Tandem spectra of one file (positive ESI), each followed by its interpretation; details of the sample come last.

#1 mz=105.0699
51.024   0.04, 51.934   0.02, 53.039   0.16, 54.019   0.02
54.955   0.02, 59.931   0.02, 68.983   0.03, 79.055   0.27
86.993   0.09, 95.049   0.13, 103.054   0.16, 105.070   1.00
Composition C8H9+; not identified further. Retention 3.2 min.
Annotated peaks: 51.024 C4H3+ | 53.039 C4H5+ | 79.055 C6H7+ | 105.070 C8H9+ precursor

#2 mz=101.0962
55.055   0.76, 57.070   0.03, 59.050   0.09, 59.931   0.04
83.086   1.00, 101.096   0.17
Ion C6H13O+, likely [M+H]+ of C6H12O; structure open. Retention 3.3 min.
Annotated peaks: 55.055 C4H7+ | 59.050 C3H7O+ | 83.086 C6H11+ | 101.096 C6H13O+ precursor

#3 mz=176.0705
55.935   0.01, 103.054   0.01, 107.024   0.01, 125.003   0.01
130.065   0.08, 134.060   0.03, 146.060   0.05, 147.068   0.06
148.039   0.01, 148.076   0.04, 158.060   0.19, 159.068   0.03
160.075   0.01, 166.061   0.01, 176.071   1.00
Composition C10H10NO2+; not identified further. Retention 3.3 min.
Annotated peaks: 130.065 C9H8N+ | 134.060 C8H8NO+ | 146.060 C9H8NO+ | 147.068 C9H9NO+• | 148.076 C9H10NO+ | 158.060 C10H8NO+ | 159.068 C10H9NO+• | 176.071 C10H10NO2+ precursor

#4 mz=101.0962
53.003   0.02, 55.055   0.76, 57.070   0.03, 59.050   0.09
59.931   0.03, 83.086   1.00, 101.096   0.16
Ion C6H13O+, likely [M+H]+ of C6H12O; structure open. Retention 3.4 min.
Annotated peaks: 55.055 C4H7+ | 59.050 C3H7O+ | 83.086 C6H11+ | 101.096 C6H13O+ precursor

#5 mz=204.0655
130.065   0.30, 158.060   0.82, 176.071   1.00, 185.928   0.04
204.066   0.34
Ion C11H10NO3+, likely [M+H]+ of C11H9NO3; structure open. Retention 3.4 min.
Annotated peaks: 130.065 C9H8N+ | 158.060 C10H8NO+ | 176.071 C10H10NO2+ | 204.066 C11H10NO3+ precursor

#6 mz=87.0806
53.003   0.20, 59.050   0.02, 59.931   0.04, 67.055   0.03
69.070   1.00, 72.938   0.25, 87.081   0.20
Ion C5H11O+, likely [M+H]+ of C5H10O; structure open. Retention 3.4 min.
Possible structures for C5H10O [M+H]+ (probability): Cyclopentanol, OC1CCCC1: 20% | 2-methyl-3-buten-2-ol, C=CC(C)(C)O: 5% | none of these: 75%
Annotated peaks: 69.070 C5H9+ | 87.081 C5H11O+ precursor

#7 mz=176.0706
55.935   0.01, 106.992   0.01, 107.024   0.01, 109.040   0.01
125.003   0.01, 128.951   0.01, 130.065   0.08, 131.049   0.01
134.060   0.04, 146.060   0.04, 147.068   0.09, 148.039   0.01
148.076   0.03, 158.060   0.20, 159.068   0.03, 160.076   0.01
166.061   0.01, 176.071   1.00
Composition C10H10NO2+; not identified further. Retention 3.4 min.
Annotated peaks: 130.065 C9H8N+ | 134.060 C8H8NO+ | 146.060 C9H8NO+ | 147.068 C9H9NO+• | 148.039 C8H6NO2+ | 148.076 C9H10NO+ | 158.060 C10H8NO+ | 159.068 C10H9NO+• | 176.071 C10H10NO2+ precursor

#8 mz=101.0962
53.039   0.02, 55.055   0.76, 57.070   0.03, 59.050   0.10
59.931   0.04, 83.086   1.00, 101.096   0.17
Ion C6H13O+, likely [M+H]+ of C6H12O; structure open. Retention 3.4 min.
Annotated peaks: 55.055 C4H7+ | 59.050 C3H7O+ | 83.086 C6H11+ | 101.096 C6H13O+ precursor

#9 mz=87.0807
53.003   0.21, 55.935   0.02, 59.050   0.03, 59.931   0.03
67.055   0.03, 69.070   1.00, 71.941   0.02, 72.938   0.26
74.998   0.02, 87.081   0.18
Ion C5H11O+, likely [M+H]+ of C5H10O; structure open. Retention 3.5 min.
Possible structures for C5H10O [M+H]+ (probability): Cyclopentanol, OC1CCCC1: 20% | 2-methyl-3-buten-2-ol, C=CC(C)(C)O: 5% | none of these: 75%
Annotated peaks: 69.070 C5H9+ | 87.081 C5H11O+ precursor

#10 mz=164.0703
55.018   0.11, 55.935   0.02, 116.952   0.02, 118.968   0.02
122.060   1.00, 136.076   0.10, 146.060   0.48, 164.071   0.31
Composition C9H10NO2+; not identified further. Retention 3.5 min.
Annotated peaks: 55.018 C3H3O+ | 122.060 C7H8NO+ | 136.076 C8H10NO+ | 146.060 C9H8NO+ | 164.071 C9H10NO2+ precursor

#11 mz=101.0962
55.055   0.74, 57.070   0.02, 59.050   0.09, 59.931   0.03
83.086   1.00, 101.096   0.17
Ion C6H13O+, likely [M+H]+ of C6H12O; structure open. Retention 3.5 min.
Annotated peaks: 55.055 C4H7+ | 59.050 C3H7O+ | 83.086 C6H11+ | 101.096 C6H13O+ precursor

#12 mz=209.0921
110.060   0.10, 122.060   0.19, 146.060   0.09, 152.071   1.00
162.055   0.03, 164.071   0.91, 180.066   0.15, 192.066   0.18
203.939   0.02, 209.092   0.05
Composition C10H13N2O3+; not identified further. Retention 3.5 min.
Possible structures for C10H12N2O3 [M+H]+ (probability): Formyl-5-hydroxykynurenamine, NCCC(=O)c1cc(O)ccc1NC=O: 25% | none of these: 75%
Annotated peaks: 110.060 C6H8NO+ | 122.060 C7H8NO+ | 146.060 C9H8NO+ | 152.071 C8H10NO2+ | 164.071 C9H10NO2+ | 180.066 C9H10NO3+ | 192.066 C10H10NO3+ | 209.092 C10H13N2O3+ precursor

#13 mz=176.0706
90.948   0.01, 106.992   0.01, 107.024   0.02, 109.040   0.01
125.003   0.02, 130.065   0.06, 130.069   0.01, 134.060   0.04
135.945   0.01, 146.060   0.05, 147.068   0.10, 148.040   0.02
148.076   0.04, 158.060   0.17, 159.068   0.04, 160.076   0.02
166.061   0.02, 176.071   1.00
Composition C10H10NO2+; not identified further. Retention 3.5 min.
Annotated peaks: 130.065 C9H8N+ | 134.060 C8H8NO+ | 146.060 C9H8NO+ | 147.068 C9H9NO+• | 148.040 C8H6NO2+ | 148.076 C9H10NO+ | 158.060 C10H8NO+ | 159.068 C10H9NO+• | 176.071 C10H10NO2+ precursor

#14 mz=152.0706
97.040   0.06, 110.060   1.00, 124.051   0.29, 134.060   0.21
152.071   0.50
Ion C8H10NO2+, likely [M+H]+ of C8H9NO2; structure open. Retention 3.6 min.
Possible structures for C8H9NO2 [M+H]+ (probability): Acetaminophen, CC(=O)Nc1ccc(O)cc1: 29% | 1-(5-amino-2-hydroxyphenyl)ethanone, CC(=O)c1cc(N)ccc1O: 4% | 2-Acetamidophenol, CC(=O)Nc1ccccc1O: 4% | none of these: 63%
Annotated peaks: 110.060 C6H8NO+ | 134.060 C8H8NO+ | 152.071 C8H10NO2+ precursor

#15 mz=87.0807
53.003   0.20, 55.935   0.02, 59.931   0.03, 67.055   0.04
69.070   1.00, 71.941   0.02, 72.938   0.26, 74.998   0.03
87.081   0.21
Ion C5H11O+, likely [M+H]+ of C5H10O; structure open. Retention 3.6 min.
Possible structures for C5H10O [M+H]+ (probability): Cyclopentanol, OC1CCCC1: 20% | 2-methyl-3-buten-2-ol, C=CC(C)(C)O: 5% | none of these: 75%
Annotated peaks: 69.070 C5H9+ | 87.081 C5H11O+ precursor

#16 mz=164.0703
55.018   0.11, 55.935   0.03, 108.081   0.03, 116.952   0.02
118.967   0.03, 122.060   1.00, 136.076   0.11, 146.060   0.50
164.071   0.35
Composition C9H10NO2+; not identified further. Retention 3.6 min.
Annotated peaks: 55.018 C3H3O+ | 122.060 C7H8NO+ | 136.076 C8H10NO+ | 146.060 C9H8NO+ | 164.071 C9H10NO2+ precursor

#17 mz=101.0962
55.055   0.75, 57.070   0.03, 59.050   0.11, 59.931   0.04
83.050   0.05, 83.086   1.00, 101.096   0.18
Ion C6H13O+, likely [M+H]+ of C6H12O; structure open. Retention 3.6 min.
Annotated peaks: 55.055 C4H7+ | 59.050 C3H7O+ | 83.086 C6H11+ | 101.096 C6H13O+ precursor

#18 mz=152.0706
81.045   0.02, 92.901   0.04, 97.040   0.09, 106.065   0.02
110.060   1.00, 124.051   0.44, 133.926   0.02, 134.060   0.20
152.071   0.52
Ion C8H10NO2+, likely [M+H]+ of C8H9NO2; structure open. Retention 3.6 min.
Possible structures for C8H9NO2 [M+H]+ (probability): Acetaminophen, CC(=O)Nc1ccc(O)cc1: 29% | 1-(5-amino-2-hydroxyphenyl)ethanone, CC(=O)c1cc(N)ccc1O: 4% | 2-Acetamidophenol, CC(=O)Nc1ccccc1O: 4% | none of these: 63%
Annotated peaks: 110.060 C6H8NO+ | 134.060 C8H8NO+ | 152.071 C8H10NO2+ precursor

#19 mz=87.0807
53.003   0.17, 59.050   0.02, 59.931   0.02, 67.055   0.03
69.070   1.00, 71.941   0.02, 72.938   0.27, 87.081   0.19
Ion C5H11O+, likely [M+H]+ of C5H10O; structure open. Retention 3.7 min.
Possible structures for C5H10O [M+H]+ (probability): Cyclopentanol, OC1CCCC1: 20% | 2-methyl-3-buten-2-ol, C=CC(C)(C)O: 5% | none of these: 75%
Annotated peaks: 69.070 C5H9+ | 87.081 C5H11O+ precursor

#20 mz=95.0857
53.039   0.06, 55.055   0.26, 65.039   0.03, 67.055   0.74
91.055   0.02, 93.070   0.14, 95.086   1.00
Composition C7H11+; not identified further. Retention 3.7 min.
Annotated peaks: 53.039 C4H5+ | 55.055 C4H7+ | 65.039 C5H5+ | 67.055 C5H7+ | 95.086 C7H11+ precursor

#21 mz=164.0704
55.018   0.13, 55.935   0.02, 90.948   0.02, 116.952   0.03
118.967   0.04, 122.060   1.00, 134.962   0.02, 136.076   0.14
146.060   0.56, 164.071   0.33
Composition C9H10NO2+; not identified further. Retention 3.7 min.
Annotated peaks: 55.018 C3H3O+ | 122.060 C7H8NO+ | 136.076 C8H10NO+ | 146.060 C9H8NO+ | 164.071 C9H10NO2+ precursor

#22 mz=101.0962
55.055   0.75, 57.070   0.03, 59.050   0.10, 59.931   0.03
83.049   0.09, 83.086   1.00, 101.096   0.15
Ion C6H13O+, likely [M+H]+ of C6H12O; structure open. Retention 3.7 min.
Annotated peaks: 55.055 C4H7+ | 59.050 C3H7O+ | 83.086 C6H11+ | 101.096 C6H13O+ precursor

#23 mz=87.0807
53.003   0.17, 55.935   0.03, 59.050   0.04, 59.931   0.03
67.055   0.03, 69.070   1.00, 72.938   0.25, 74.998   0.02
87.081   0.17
Ion C5H11O+, likely [M+H]+ of C5H10O; structure open. Retention 3.7 min.
Possible structures for C5H10O [M+H]+ (probability): Cyclopentanol, OC1CCCC1: 20% | 2-methyl-3-buten-2-ol, C=CC(C)(C)O: 5% | none of these: 75%
Annotated peaks: 69.070 C5H9+ | 87.081 C5H11O+ precursor

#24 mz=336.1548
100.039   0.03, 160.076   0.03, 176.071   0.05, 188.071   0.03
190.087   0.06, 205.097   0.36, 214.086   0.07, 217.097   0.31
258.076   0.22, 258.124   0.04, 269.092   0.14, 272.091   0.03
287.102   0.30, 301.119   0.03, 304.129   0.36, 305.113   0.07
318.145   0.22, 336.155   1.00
Composition C16H22N3O5+; not identified further. Retention 3.8 min.
Annotated peaks: 100.039 C4H6NO2+ | 160.076 C10H10NO+ | 176.071 C10H10NO2+ | 188.071 C11H10NO2+ | 190.087 C11H12NO2+ | 205.097 C11H13N2O2+ | 214.086 C13H12NO2+ | 217.097 C12H13N2O2+ | 258.076 C14H12NO4+ | 258.124 C14H16N3O2+ | 269.092 C15H13N2O3+ | 272.091 C15H14NO4+ | 287.102 C15H15N2O4+ | 301.119 C16H17N2O4+ | 304.129 C15H18N3O4+ | 305.113 C15H17N2O5+ | 318.145 C16H20N3O4+ | 336.155 C16H22N3O5+ precursor

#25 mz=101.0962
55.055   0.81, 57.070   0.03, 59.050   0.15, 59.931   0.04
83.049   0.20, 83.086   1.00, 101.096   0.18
Ion C6H13O+, likely [M+H]+ of C6H12O; structure open. Retention 3.8 min.
Annotated peaks: 55.055 C4H7+ | 59.050 C3H7O+ | 83.086 C6H11+ | 101.096 C6H13O+ precursor

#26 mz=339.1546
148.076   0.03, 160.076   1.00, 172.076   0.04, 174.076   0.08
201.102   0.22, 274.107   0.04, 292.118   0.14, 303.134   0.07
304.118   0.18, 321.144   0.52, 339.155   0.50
Ion C16H23N2O6+, likely [M+H]+ of C16H22N2O6; structure open. Retention 3.8 min.
Possible structures for C16H22N2O6 [M+H]+ (probability): Oc1ccc2[nH]cc(CCNCC3(O)OCC(O)C(O)C3O)c2c1: 11% | OCC1OC(O)C(NCCc2c[nH]c3ccc(O)cc23)C(O)C1O (in silico): 4% | OCC1OC(NCCc2c[nH]c3ccc(O)cc23)C(O)C(O)C1O (in silico): 4% | none of these: 81%
Annotated peaks: 160.076 C10H10NO+ | 172.076 C11H10NO+ | 174.076 C7H12NO4+ | 201.102 C12H13N2O+ | 292.118 C15H18NO5+ | 303.134 C16H19N2O4+ | 304.118 C16H18NO5+ | 321.144 C16H21N2O5+ | 339.155 C16H23N2O6+ precursor

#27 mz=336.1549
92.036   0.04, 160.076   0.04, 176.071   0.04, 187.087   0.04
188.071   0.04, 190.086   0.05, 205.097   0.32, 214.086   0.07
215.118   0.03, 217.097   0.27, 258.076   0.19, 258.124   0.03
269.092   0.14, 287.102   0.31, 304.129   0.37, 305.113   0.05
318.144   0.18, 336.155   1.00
Composition C16H22N3O5+; not identified further. Retention 3.9 min.
Annotated peaks: 160.076 C10H10NO+ | 176.071 C10H10NO2+ | 187.087 C11H11N2O+ | 188.071 C11H10NO2+ | 190.086 C11H12NO2+ | 205.097 C11H13N2O2+ | 214.086 C13H12NO2+ | 215.118 C13H15N2O+ | 217.097 C12H13N2O2+ | 258.076 C14H12NO4+ | 258.124 C14H16N3O2+ | 269.092 C15H13N2O3+ | 287.102 C15H15N2O4+ | 304.129 C15H18N3O4+ | 305.113 C15H17N2O5+ | 318.144 C16H20N3O4+ | 336.155 C16H22N3O5+ precursor

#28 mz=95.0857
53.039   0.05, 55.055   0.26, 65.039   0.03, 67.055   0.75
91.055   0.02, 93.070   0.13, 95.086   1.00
Composition C7H11+; not identified further. Retention 3.9 min.
Annotated peaks: 53.039 C4H5+ | 55.055 C4H7+ | 67.055 C5H7+ | 95.086 C7H11+ precursor

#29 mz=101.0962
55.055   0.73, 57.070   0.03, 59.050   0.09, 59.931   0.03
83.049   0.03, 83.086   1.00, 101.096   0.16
Ion C6H13O+, likely [M+H]+ of C6H12O; structure open. Retention 3.9 min.
Annotated peaks: 55.055 C4H7+ | 59.050 C3H7O+ | 83.086 C6H11+ | 101.096 C6H13O+ precursor

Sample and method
Organism or sample type: Caenorhabditis elegans
Acquired on: Q Exactive HF
Preparation in this study: Lyophilized worm pellets or media extracted with methanol, dried, resuspended in methanol. Hypersil GOLD C18 UHPLC, water-acetonitrile with formic acid, Q Exactive HF, ESI positive, MS2 top10.
Genotype: wild type
Strain: N2 (wild type)
Material: worm body (endo-metabolome)
Method: positive mode, MS2 top10
Title: Serotonin biosynthesis and metabolism in C. elegans
